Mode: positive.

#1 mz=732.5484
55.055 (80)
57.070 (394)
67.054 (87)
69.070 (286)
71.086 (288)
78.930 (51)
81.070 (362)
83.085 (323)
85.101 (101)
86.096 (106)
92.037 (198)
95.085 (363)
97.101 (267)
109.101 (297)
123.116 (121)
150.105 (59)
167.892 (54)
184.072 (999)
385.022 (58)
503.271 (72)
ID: phosphatidylcholine; PC 32:1; C40H78NO8P; [M+H]+. RT 1038 s.

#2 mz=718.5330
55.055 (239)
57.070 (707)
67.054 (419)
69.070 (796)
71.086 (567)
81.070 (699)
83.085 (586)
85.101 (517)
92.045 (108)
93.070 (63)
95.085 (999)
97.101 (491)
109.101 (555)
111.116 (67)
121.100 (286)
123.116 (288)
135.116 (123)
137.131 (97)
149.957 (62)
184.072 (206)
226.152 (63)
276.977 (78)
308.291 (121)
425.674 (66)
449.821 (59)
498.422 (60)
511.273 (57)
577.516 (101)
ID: The ion is C39H77NO8P+. Class: Glycerophospholipids. RT 1039 s.

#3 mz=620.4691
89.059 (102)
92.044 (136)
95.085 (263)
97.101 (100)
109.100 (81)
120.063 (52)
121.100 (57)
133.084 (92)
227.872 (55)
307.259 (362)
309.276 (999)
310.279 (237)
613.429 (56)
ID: Likely formula C33H62O9 ([M+NH4]+, ion C33H66NO9+). RT 1043 s.
Possible structures for C33H62O9 [M+NH4]+ (probability): CCCCCCCCC=CCCCCCCCC(=O)OCCOCC(OCCO)C1CCC(OCCO)C1OCCO (11%); not listed (89%)

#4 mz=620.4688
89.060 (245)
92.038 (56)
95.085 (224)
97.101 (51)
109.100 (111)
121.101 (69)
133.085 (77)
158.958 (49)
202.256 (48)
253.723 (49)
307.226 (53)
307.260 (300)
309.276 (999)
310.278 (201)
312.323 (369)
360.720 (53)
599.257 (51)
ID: Fragment formulas: 312.323 C20H42NO+, 309.276 C20H37O2+. The ion is C33H66NO9+. RT 1044 s.

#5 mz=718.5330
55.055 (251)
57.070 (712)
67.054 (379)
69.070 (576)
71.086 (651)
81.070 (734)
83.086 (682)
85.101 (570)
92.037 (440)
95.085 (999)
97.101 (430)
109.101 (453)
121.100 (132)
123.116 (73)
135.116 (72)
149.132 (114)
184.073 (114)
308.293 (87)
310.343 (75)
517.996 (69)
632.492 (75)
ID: Fragments: 95.085 C7H11+, 81.070 C6H9+. Lipid PE 34:1 (C39H76NO8P, [M+H]+); chains and positions are not fixed. RT 1044 s.

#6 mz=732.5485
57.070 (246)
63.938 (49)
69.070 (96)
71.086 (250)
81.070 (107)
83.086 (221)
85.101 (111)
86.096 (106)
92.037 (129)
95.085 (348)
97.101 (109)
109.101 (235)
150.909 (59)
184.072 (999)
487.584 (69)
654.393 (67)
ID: Main product ions: 184.072 C5H15NO4P+, 109.101 C8H13+, 95.085 C7H11+, 83.086 C6H11+, 71.086 C5H11+, 57.070 C4H9+. PC 32:1, C40H78NO8P, [M+H]+; phosphatidylcholine by its class-specific fragments. RT 1047 s.

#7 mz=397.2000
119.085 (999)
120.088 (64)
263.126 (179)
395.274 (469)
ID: Not annotated. RT 1049 s.

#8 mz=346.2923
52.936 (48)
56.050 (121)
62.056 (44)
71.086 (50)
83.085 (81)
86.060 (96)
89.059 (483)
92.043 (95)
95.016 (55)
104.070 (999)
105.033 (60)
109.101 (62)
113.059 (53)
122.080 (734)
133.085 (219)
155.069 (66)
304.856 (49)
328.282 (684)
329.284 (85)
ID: Likely formula C19H39NO4 ([M+H]+, ion C19H40NO4+). Class: Fatty Acyls. RT 1049 s.
Possible structures for C19H39NO4 [M+H]+ (probability): CCCCCCCCCCCCCCC(=O)NC(CO)(CO)CO (17%); CCCCCCCCCCCCCCC(=O)OCC(N)(CO)CO (in silico) (10%); [bis(2-hydroxyethyl)amino] pentadecanoate, CCCCCCCCCCCCCCC(=O)ON(CCO)CCO (10%); not listed (63%)

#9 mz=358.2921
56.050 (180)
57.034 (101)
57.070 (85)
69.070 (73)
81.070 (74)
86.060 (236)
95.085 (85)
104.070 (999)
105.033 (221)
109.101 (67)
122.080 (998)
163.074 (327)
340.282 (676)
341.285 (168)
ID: Fragment formulas: 340.282 C20H38NO3+, 122.080 C4H12NO3+, 104.070 C4H10NO2+. The ion is C20H40NO4+. RT 1050 s.

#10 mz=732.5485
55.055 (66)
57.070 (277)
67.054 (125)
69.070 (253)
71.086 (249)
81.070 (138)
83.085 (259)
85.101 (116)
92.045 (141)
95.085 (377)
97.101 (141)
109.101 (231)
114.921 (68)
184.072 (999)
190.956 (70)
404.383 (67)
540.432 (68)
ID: Assigned ions: 184.072 C5H15NO4P+, 95.085 C7H11+. [M+H]+ of PC 32:1, C40H78NO8P (rule-based lipid annotation). Sum composition; the individual chains are not resolved. RT 1050 s.

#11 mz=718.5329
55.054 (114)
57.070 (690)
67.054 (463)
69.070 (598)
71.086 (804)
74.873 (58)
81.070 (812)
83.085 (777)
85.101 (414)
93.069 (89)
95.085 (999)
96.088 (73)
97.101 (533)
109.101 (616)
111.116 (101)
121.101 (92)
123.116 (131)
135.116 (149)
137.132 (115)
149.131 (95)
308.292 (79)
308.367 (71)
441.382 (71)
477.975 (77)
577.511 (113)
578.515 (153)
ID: The ion is C39H77NO8P+. Class: Glycerophospholipids. RT 1055 s.

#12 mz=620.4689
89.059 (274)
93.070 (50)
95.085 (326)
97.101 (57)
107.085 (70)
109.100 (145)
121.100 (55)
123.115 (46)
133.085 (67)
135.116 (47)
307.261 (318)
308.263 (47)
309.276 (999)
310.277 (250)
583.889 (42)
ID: Likely formula C33H62O9 ([M+NH4]+, ion C33H66NO9+). RT 1055 s.
Possible structures for C33H62O9 [M+NH4]+ (probability): CCCCCCCCC=CCCCCCCCC(=O)OCCOCC(OCCO)C1CCC(OCCO)C1OCCO (11%); not listed (89%)

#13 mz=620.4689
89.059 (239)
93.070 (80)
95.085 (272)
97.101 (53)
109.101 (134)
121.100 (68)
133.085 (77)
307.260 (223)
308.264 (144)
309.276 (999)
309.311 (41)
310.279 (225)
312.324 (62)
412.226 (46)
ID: Assigned ions: 309.276 C20H37O2+, 307.260 C20H35O2+, 121.100 C9H13+, 109.101 C8H13+, 95.085 C7H11+, 93.070 C7H9+. Likely formula C33H62O9 ([M+NH4]+, ion C33H66NO9+). RT 1055 s.
Possible structures for C33H62O9 [M+NH4]+ (probability): CCCCCCCCC=CCCCCCCCC(=O)OCCOCC(OCCO)C1CCC(OCCO)C1OCCO (11%); not listed (89%)

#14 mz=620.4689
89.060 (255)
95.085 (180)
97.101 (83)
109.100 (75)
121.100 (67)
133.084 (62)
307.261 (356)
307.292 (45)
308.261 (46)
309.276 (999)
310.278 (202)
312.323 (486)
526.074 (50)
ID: Assigned ions: 309.276 C20H37O2+, 307.261 C20H35O2+. Likely formula C33H62O9 ([M+NH4]+, ion C33H66NO9+). RT 1056 s.
Possible structures for C33H62O9 [M+NH4]+ (probability): CCCCCCCCC=CCCCCCCCC(=O)OCCOCC(OCCO)C1CCC(OCCO)C1OCCO (11%); not listed (89%)

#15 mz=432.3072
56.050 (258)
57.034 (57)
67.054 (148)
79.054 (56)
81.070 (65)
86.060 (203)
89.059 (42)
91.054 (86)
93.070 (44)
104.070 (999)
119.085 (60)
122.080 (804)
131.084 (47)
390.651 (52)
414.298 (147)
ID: The ion is C26H42NO4+. RT 1057 s.

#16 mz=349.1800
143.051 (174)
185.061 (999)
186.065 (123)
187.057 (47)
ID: Unknown. RT 1058 s.

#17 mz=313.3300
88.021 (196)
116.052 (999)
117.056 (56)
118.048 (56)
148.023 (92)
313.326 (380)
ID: Unknown. RT 1058 s.

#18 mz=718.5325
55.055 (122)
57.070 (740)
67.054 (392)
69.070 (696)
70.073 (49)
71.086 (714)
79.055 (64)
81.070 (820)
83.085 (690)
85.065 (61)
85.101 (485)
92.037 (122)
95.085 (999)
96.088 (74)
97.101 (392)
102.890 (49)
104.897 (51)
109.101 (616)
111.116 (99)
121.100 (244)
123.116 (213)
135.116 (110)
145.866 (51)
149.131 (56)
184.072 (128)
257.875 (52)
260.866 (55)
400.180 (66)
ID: Fragment formulas: 95.085 C7H11+, 81.070 C6H9+. Lipid PE 34:1 (C39H76NO8P, [M+H]+); chains and positions are not fixed. RT 1062 s.

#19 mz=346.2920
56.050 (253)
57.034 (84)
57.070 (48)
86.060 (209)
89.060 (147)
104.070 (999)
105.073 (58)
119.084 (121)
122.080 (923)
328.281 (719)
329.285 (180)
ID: Level 3: related to the [M+H]+ ion of Thr-C15:0, CCCCCCCCCCCCCCC(=O)NC(C(=O)O)C(C)O, with +H2 (+2.0157 Da). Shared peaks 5, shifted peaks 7. Likely C19H39NO4, observed as [M+H]+. The formula is firmer than the structure. RT 1063 s.

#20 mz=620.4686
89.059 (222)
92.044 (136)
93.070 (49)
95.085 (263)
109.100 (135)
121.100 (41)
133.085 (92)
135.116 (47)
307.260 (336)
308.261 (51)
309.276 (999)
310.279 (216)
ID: Likely formula C33H62O9 ([M+NH4]+, ion C33H66NO9+). RT 1067 s.
Possible structures for C33H62O9 [M+NH4]+ (probability): CCCCCCCCC=CCCCCCCCC(=O)OCCOCC(OCCO)C1CCC(OCCO)C1OCCO (11%); not listed (89%)

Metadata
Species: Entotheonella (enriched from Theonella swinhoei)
Instrument: Q Exactive
Data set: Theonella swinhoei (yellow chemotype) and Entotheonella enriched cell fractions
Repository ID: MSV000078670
